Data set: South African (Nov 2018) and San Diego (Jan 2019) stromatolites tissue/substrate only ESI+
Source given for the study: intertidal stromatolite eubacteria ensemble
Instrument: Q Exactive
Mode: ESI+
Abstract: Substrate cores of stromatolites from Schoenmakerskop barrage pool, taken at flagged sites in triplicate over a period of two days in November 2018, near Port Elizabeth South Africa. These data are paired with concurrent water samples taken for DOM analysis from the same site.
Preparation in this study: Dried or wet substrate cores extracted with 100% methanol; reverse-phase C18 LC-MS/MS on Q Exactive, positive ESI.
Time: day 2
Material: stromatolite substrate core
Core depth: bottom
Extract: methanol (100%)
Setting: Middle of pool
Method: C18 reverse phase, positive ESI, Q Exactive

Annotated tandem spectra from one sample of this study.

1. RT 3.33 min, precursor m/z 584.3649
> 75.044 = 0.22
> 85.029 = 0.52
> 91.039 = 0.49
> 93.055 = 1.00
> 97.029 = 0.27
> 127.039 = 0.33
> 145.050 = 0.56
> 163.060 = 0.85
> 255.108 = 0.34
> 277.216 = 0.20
C27H54NO12+; most likely C27H50O12 as [M+NH4]+. No structure assigned.
Peaks: 277.216 C18H29O2+; 255.108 C9H19O8+; 163.060 C6H11O5+; 145.050 C6H9O4+; 127.039 C6H7O3+; 97.029 C5H5O2+; 93.055 C3H9O3+; 91.039 C3H7O3+; 85.029 C4H5O2+; 75.044 C3H7O2+

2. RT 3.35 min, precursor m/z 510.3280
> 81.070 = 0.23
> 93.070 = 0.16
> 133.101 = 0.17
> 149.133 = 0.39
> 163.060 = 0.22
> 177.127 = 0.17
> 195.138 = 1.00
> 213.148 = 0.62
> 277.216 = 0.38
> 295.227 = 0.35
C24H48NO10+; most likely C24H44O10 as [M+NH4]+. No structure assigned. Likely class: Fatty Acyls.
Peaks: 277.216 C18H29O2+; 213.148 C12H21O3+; 195.138 C12H19O2+; 177.127 C12H17O+; 163.060 C6H11O5+; 149.133 C11H17+; 133.101 C10H13+; 93.070 C7H9+; 81.070 C6H9+

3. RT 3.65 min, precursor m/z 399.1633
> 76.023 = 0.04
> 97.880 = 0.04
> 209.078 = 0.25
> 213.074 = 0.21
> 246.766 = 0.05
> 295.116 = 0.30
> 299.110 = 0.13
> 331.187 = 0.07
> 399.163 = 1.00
C17H28NaO9+; most likely C17H28O9 as [M+Na]+. No structure assigned. Likely class: Carboxylic acids and derivatives.
Chance of each structure for C17H28O9 [M+Na]+: COC(=O)CC(C)OC(=O)CC(C)OC(=O)CC(C)OC(=O)CC(C)O (in silico) (20%); other (80%)
Peaks: 399.163 C17H28NaO9+ precursor; 299.110 C12H20NaO7+; 295.116 C13H20NaO6+; 213.074 C8H14NaO5+; 209.078 C9H14NaO4+

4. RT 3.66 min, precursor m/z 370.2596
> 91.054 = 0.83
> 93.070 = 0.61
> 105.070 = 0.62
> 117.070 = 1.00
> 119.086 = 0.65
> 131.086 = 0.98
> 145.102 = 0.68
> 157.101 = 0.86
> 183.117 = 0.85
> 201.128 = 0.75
Ion formula C20H36NO5+; adduct and structure open.
Peaks: 201.128 C14H17O+; 183.117 C14H15+; 157.101 C12H13+; 145.102 C11H13+; 131.086 C10H11+; 119.086 C9H11+; 117.070 C9H9+; 105.070 C8H9+; 93.070 C7H9+; 91.054 C7H7+

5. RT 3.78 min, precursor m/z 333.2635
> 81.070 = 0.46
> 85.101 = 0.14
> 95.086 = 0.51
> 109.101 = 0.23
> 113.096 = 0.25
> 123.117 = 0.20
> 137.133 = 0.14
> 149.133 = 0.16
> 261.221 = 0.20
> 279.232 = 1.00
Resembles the [M+H]+ spectrum of FA 18:1;O2 (m/z 315.2530); the precursor differs by +H2O. Ion formula C18H37O5+. Most simply water added: a hydrated form, or a less dehydrated ion of the same compound, position undetermined. Treat the relationship as a lead only.
Peaks: 279.232 C18H31O2+ loss of 3 H2O; 261.221 C18H29O+ loss of H8O4; 149.133 C11H17+; 137.133 C10H17+; 123.117 C9H15+; 113.096 C7H13O+; 109.101 C8H13+; 95.086 C7H11+; 85.101 C6H13+; 81.070 C6H9+

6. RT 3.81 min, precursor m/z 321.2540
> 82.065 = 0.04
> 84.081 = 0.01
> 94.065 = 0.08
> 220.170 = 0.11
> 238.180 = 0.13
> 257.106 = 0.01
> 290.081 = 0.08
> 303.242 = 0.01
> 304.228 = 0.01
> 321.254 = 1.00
Ion formula probably C19H33N2O2+.
Peaks: 321.254 C19H33N2O2+ precursor; 304.228 C19H30NO2+ loss of NH3; 238.180 C14H24NO2+ loss of C5H9N; 220.170 C14H22NO+; 94.065 C6H8N+; 84.081 C5H10N+; 82.065 C5H8N+

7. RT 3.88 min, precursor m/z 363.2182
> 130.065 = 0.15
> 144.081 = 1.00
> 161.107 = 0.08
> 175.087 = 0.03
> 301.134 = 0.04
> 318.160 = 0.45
Ion formula probably C22H27N4O+.
Peaks: 318.160 C20H20N3O+ loss of C2H7N; 161.107 C10H13N2+; 144.081 C10H10N+; 130.065 C9H8N+

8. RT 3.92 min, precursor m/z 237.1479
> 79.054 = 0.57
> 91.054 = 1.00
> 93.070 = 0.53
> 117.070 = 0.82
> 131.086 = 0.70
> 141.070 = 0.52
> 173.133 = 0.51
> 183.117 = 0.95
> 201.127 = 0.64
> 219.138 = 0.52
Ion formula C14H21O3+; adduct and structure open.
Peaks: 219.138 C14H19O2+ loss of H2O; 201.127 C14H17O+ loss of 2 H2O; 183.117 C14H15+ loss of 3 H2O; 173.133 C13H17+ loss of CH2O2 + H2O; 141.070 C11H9+ loss of C3H12O3; 131.086 C10H11+; 117.070 C9H9+; 93.070 C7H9+; 91.054 C7H7+; 79.054 C6H7+
